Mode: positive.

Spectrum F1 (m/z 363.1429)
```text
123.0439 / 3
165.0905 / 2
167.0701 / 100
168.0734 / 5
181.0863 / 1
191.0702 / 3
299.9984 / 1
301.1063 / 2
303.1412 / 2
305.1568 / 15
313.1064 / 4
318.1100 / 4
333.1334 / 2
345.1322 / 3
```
Composition C19H23O7+; not identified further. (p = 0.99). Observed at 130 s.
Peak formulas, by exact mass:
313.1064 C18H17O5+ (loss of CH6O2)
167.0701 C9H11O3+

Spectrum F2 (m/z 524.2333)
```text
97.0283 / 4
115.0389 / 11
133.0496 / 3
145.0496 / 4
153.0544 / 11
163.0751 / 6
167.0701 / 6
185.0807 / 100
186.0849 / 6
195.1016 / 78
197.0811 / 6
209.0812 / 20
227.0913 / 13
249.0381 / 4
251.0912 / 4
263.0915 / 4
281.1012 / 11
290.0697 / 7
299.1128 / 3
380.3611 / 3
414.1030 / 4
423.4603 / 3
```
Likely formula C22H34O13 ([M+NH4]+, ion C22H38NO13+). (p = 0.98). Observed at 132 s.
Peak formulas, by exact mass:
281.1012 C14H17O6+
263.0915 C14H15O5+
251.0912 C13H15O5+
227.0913 C11H15O5+
209.0812 C11H13O4+
197.0811 C10H13O4+
195.1016 C11H15O3+
185.0807 C9H13O4+
167.0701 C9H11O3+
163.0751 C10H11O2+
153.0544 C8H9O3+
145.0496 C6H9O4+
115.0389 C5H7O3+

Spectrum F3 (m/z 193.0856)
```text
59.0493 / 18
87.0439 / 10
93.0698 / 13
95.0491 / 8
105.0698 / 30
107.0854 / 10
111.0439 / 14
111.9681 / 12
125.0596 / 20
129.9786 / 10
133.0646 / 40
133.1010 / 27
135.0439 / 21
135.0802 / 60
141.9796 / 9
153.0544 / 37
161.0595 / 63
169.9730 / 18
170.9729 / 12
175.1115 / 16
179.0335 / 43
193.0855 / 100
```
Composition C11H13O3+; not identified further. (p = 0.99). Observed at 134 s.
Peak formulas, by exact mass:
193.0855 C11H13O3+ precursor
161.0595 C10H9O2+ (loss of CH4O)
153.0544 C8H9O3+ (loss of C3H4)
135.0802 C9H11O+ (loss of C2H2O2)
135.0439 C8H7O2+ (loss of C3H6O)
133.0646 C9H9O+ (loss of C2H4O2)
125.0596 C7H9O2+ (loss of C4H4O)
111.0439 C6H7O2+ (loss of C5H6O)
107.0854 C8H11+ (loss of C3H2O3)
105.0698 C8H9+ (loss of C3H4O3)
95.0491 C6H7O+ (loss of C5H6O2)
93.0698 C7H9+
87.0439 C4H7O2+
59.0493 C3H7O+

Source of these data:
Source given for the study: built environment
MS platform: Q Exactive
Study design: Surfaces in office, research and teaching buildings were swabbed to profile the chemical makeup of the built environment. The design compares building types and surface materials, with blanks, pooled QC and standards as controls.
Surface location: WomensRestroom_DoorHandle
Method: C18 positive ESI Q Exactive Plus
Extract: 50% ethanol
Material: metal surface swab
Setting: office building
Title: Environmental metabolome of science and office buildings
